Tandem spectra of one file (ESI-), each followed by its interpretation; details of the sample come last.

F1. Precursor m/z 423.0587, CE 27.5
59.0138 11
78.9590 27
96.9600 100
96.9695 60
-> Not annotated.

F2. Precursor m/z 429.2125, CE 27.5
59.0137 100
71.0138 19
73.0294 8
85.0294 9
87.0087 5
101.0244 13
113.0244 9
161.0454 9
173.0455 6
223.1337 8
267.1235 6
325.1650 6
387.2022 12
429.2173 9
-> Ion C21H33O9-, likely [M-H]- of C21H34O9; structure open.
Assigned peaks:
59.0137 = C2H3O2-
71.0138 = C3H3O2-
73.0294 = C3H5O2-
85.0294 = C4H5O2-
87.0087 = C3H3O3-
101.0244 = C4H5O3-
113.0244 = C5H5O3-
161.0454 = C6H9O5-
173.0455 = C7H9O5-
223.1337 = C13H19O3-
387.2022 = C19H31O8- (loss of C2H2O)
429.2173 = C21H33O9- (precursor)

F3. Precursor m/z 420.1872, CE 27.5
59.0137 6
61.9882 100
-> Unassigned.

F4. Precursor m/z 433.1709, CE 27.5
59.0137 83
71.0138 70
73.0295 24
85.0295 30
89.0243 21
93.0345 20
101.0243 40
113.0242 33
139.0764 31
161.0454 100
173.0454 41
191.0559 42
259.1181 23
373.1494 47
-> The ion is C19H29O11-.
Assigned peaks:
59.0137 = C2H3O2-
71.0138 = C3H3O2-
73.0295 = C3H5O2-
85.0295 = C4H5O2-
89.0243 = C3H5O3-
93.0345 = C6H5O-
101.0243 = C4H5O3-
113.0242 = C5H5O3-
139.0764 = C8H11O2-
161.0454 = C6H9O5-
173.0454 = C7H9O5-
191.0559 = C7H11O6-

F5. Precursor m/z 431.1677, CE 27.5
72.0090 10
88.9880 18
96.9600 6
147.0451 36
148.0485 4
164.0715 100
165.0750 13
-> No confident match or formula.

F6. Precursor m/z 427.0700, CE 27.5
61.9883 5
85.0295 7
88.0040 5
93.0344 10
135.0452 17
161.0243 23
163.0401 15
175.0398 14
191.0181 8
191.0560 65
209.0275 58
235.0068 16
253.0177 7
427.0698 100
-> The ion is C18H19O10S-. Class: Organooxygen compounds.
Assigned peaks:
85.0295 = C4H5O2-
93.0344 = C6H5O-
135.0452 = C8H7O2-
161.0243 = C9H5O3-
163.0401 = C9H7O3-
175.0398 = C10H7O3-
191.0181 = C10H7O2S-
191.0560 = C7H11O6-
209.0275 = C10H9O3S-
235.0068 = C11H7O4S- (loss of C7H12O6)
253.0177 = C11H9O5S- (loss of C7H10O5)
427.0698 = C18H19O10S- (precursor)

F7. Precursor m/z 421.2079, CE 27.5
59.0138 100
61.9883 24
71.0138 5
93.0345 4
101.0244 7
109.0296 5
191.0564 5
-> The ion is C19H33O10-.
Assigned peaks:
59.0138 = C2H3O2-
71.0138 = C3H3O2-
93.0345 = C6H5O-
101.0244 = C4H5O3-
109.0296 = C6H5O2-
191.0564 = C7H11O6-

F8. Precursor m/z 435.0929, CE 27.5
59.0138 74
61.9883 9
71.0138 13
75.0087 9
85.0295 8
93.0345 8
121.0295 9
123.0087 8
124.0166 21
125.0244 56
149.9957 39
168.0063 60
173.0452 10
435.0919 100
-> The ion is C20H19O11-.
Assigned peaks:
59.0138 = C2H3O2-
71.0138 = C3H3O2-
75.0087 = C2H3O3-
85.0295 = C4H5O2-
93.0345 = C6H5O-
121.0295 = C7H5O2-
124.0166 = C6H4O3-•
125.0244 = C6H5O3-
168.0063 = C7H4O5-•
173.0452 = C7H9O5-
435.0919 = C20H19O11- (precursor)

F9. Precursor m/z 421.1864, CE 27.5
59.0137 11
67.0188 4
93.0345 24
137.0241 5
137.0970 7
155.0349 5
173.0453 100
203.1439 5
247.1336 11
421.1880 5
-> Ion C22H29O8-, likely [M-H]- of C22H30O8; structure open. Class: Organooxygen compounds.
Assigned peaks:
59.0137 = C2H3O2-
67.0188 = C4H3O-
93.0345 = C6H5O-
137.0241 = C7H5O3-
137.0970 = C9H13O-
155.0349 = C7H7O4-
173.0453 = C7H9O5-
203.1439 = C14H19O-
247.1336 = C15H19O3- (loss of C7H10O5)
421.1880 = C22H29O8- (precursor)

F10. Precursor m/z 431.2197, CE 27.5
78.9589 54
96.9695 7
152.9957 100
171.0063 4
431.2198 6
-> [M-H]- of LPA 18:3, C21H37O7P.
Assigned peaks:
78.9589 = O3P-
96.9695 = H2O4P-
152.9957 = C3H6O5P-
171.0063 = C3H8O6P-
431.2198 = C21H36O7P- (precursor)

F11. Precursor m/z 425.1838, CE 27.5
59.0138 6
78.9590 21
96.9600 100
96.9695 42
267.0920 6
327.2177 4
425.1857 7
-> No confident match or formula.

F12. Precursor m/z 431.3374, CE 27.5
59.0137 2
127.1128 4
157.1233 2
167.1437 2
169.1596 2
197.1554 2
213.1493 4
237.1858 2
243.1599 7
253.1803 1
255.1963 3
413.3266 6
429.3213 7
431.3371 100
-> Ion C24H47O6-, likely [M-H]- of C24H48O6; structure open.
Possible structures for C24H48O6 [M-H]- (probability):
CCCCCCCC(O)C(O)CCC(O)C(O)CCCCCCCCCCC(=O)O (in silico) 12%
something else 88%
Assigned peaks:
59.0137 = C2H3O2-
127.1128 = C8H15O-
157.1233 = C9H17O2-
167.1437 = C11H19O-
169.1596 = C11H21O-
197.1554 = C12H21O2-
213.1493 = C12H21O3-
237.1858 = C15H25O2- (loss of C9H22O4)
243.1599 = C13H23O4- (loss of C11H24O2)
255.1963 = C15H27O3- (loss of C9H20O3)
431.3371 = C24H47O6- (precursor)

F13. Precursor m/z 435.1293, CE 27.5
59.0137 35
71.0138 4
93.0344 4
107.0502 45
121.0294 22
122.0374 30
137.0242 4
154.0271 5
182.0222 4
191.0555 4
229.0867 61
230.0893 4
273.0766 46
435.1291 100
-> Ion C21H23O10-, likely [M-H]- of C21H24O10; structure open.
Possible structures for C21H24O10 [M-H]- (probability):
O=C(O)c1c(O)cccc1CCc1ccc(O)c(OC2OC(CO)C(O)C(O)C2O)c1 20%
something else 80%
Assigned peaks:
59.0137 = C2H3O2-
71.0138 = C3H3O2-
93.0344 = C6H5O-
107.0502 = C7H7O-
121.0294 = C7H5O2-
122.0374 = C7H6O2-•
137.0242 = C7H5O3-
229.0867 = C14H13O3-
273.0766 = C15H13O5- (loss of C6H10O5)
435.1291 = C21H23O10- (precursor)

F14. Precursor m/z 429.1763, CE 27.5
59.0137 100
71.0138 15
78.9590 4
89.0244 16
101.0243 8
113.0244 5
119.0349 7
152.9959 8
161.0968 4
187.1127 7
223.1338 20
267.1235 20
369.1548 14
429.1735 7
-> The ion is C20H29O10-.
Assigned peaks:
59.0137 = C2H3O2-
71.0138 = C3H3O2-
89.0244 = C3H5O3-
101.0243 = C4H5O3-
113.0244 = C5H5O3-
119.0349 = C4H7O4-
161.0968 = C11H13O-
187.1127 = C13H15O-
223.1338 = C13H19O3-
267.1235 = C14H19O5- (loss of C6H10O5)
429.1735 = C20H29O10- (precursor)

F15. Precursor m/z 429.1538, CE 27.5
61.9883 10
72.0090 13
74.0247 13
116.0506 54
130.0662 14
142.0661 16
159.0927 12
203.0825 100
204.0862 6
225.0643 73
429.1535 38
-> Level 2: Tryptophan | C11H12N2O2 | [2M+Na-2H]- | NC(Cc1c[nH]c2ccccc12)C(=O)O. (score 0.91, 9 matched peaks).
Assigned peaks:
72.0090 = C2H2NO2-
74.0247 = C2H4NO2- glycinate
116.0506 = C8H6N- from *c1c[nH]c2ccccc12
130.0662 = C9H8N- from *Cc1c[nH]c2ccccc12
142.0661 = C10H8N-
159.0927 = C10H11N2- from *C(N)Cc1c[nH]c2ccccc12
203.0825 = C11H11N2O2-
429.1535 = C22H22N4NaO4- (precursor)

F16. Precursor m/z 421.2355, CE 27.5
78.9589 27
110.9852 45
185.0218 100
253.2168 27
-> Ion C20H38O7P-, likely [M-H]- of C20H39O7P; structure open. Class: Glycerophospholipids.
Possible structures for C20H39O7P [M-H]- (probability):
CCCCCCC=CCCCCCCCC(=O)OCC(O)COP(=O)(O)OC (in silico) 17%
something else 83%
Assigned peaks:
78.9589 = O3P-
110.9852 = CH4O4P-
185.0218 = C4H10O6P-

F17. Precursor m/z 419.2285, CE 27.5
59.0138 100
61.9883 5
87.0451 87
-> The ion is C20H35O9-.
Assigned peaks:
59.0138 = C2H3O2-
87.0451 = C4H7O2-

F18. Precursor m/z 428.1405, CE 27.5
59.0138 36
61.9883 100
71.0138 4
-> The ion is best explained as C15H26NO13-.
Assigned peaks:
59.0138 = C2H3O2-
71.0138 = C3H3O2-

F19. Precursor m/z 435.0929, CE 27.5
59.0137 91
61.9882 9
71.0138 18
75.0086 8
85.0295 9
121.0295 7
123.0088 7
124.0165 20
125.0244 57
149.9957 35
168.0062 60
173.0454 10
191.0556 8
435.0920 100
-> Ion C20H19O11-, likely [M-H]- of C20H20O11; structure open.
Assigned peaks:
59.0137 = C2H3O2-
71.0138 = C3H3O2-
75.0086 = C2H3O3-
85.0295 = C4H5O2-
121.0295 = C7H5O2-
124.0165 = C6H4O3-•
125.0244 = C6H5O3-
168.0062 = C7H4O5-•
173.0454 = C7H9O5-
191.0556 = C7H11O6-
435.0920 = C20H19O11- (precursor)

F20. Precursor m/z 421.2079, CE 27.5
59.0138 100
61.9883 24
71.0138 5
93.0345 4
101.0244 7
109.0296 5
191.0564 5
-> The ion is C19H33O10-.
Assigned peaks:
59.0138 = C2H3O2-
71.0138 = C3H3O2-
93.0345 = C6H5O-
101.0244 = C4H5O3-
109.0296 = C6H5O2-
191.0564 = C7H11O6-

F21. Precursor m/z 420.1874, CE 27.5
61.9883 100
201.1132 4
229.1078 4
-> Not annotated.

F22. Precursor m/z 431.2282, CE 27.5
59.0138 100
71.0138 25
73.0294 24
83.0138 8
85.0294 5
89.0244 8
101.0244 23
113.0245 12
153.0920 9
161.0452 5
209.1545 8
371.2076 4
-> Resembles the [M+CH3COO]- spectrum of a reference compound (CC(O)C=CC1C(C)C(OC2OC(CO)C(O)C(O)C2O)C(O)CC1(C)C, m/z 449.2392); the precursor differs by -H2O. That gives C21H35O9-. The formula is firmer than the structure. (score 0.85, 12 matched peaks).
Assigned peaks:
59.0138 = C2H3O2-
71.0138 = C3H3O2-
73.0294 = C3H5O2-
83.0138 = C4H3O2-
85.0294 = C4H5O2-
89.0244 = C3H5O3-
101.0244 = C4H5O3-
113.0245 = C5H5O3-
161.0452 = C6H9O5-
209.1545 = C13H21O2-
371.2076 = C19H31O7- (loss of C2H4O2)

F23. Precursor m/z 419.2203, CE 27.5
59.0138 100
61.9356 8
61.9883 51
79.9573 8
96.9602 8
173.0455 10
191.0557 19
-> No confident match or formula.

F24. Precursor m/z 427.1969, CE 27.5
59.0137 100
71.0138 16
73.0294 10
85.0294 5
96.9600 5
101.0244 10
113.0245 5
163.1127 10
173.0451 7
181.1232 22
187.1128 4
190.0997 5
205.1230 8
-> Ion C21H31O9-, likely [M-H]- of C21H32O9; structure open.
Assigned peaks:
59.0137 = C2H3O2-
71.0138 = C3H3O2-
73.0294 = C3H5O2-
85.0294 = C4H5O2-
101.0244 = C4H5O3-
113.0245 = C5H5O3-
163.1127 = C11H15O-
173.0451 = C7H9O5-
181.1232 = C11H17O2-
187.1128 = C13H15O-
205.1230 = C13H17O2-

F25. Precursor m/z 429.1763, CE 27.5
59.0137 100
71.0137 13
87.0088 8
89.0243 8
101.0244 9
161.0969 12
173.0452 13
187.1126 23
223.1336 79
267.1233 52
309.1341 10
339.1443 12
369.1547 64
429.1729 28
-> The ion is C20H29O10-.
Assigned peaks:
59.0137 = C2H3O2-
71.0137 = C3H3O2-
87.0088 = C3H3O3-
89.0243 = C3H5O3-
101.0244 = C4H5O3-
161.0969 = C11H13O-
173.0452 = C7H9O5-
187.1126 = C13H15O-
223.1336 = C13H19O3-
309.1341 = C16H21O6- (loss of C4H8O4)
429.1729 = C20H29O10- (precursor)

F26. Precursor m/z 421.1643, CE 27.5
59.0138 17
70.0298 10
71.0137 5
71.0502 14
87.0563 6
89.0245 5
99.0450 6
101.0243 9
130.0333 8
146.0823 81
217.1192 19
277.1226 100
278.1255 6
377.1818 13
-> Ion C17H29N2O8S-, likely [M-H]- of C17H30N2O8S; structure open.
Possible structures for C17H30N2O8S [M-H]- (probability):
COC(=O)CC(SCCNC(=O)CCNC(=O)C(O)C(C)(C)CO)C(=O)OC 8%
CC(C)(CO)C(O)C(=O)NCCC(=O)NCCSC(=O)CC(O)CCC(=O)O 4%
something else 88%
Assigned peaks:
59.0138 = C2H3O2-
70.0298 = C3H4NO-
71.0137 = C3H3O2-
71.0502 = C4H7O-
87.0563 = C3H7N2O-
89.0245 = C3H5O3-
99.0450 = C5H7O2-
101.0243 = C4H5O3-
130.0333 = C5H8NOS-
146.0823 = C6H12NO3-
217.1192 = C9H17N2O4-
277.1226 = C11H21N2O4S- (loss of C6H8O4)

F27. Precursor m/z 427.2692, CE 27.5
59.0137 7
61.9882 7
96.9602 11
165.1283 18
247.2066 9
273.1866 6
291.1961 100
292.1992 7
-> Unassigned.

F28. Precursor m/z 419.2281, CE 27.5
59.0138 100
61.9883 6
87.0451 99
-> The ion is C20H35O9-.
Assigned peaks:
59.0138 = C2H3O2-
87.0451 = C4H7O2-

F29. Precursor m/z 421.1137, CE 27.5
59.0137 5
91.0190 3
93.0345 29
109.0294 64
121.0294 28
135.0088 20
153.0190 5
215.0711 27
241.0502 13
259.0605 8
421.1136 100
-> Ion C20H21O10-, likely [M-H]- of C20H22O10; structure open.
Possible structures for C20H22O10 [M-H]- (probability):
O=C(O)c1c(O)ccc(Cc2ccccc2OC2OC(CO)C(O)C(O)C2O)c1O 13%
O=C(O)c1c(O)cccc1OCc1ccccc1OC1OC(CO)C(O)C(O)C1O 3%
something else 84%
Assigned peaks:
59.0137 = C2H3O2-
93.0345 = C6H5O-
109.0294 = C6H5O2-
121.0294 = C7H5O2-
153.0190 = C7H5O4-
215.0711 = C13H11O3-
421.1136 = C20H21O10- (precursor)

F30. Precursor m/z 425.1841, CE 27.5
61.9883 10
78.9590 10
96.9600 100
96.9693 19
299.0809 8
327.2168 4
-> No confident match or formula.

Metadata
Organism listed for the study: Calystegia hederacea
Mass spectrometer: Q Exactive
Study: Reference metabolome of Calystegia hederacea, several tissues, redundant spectra removed
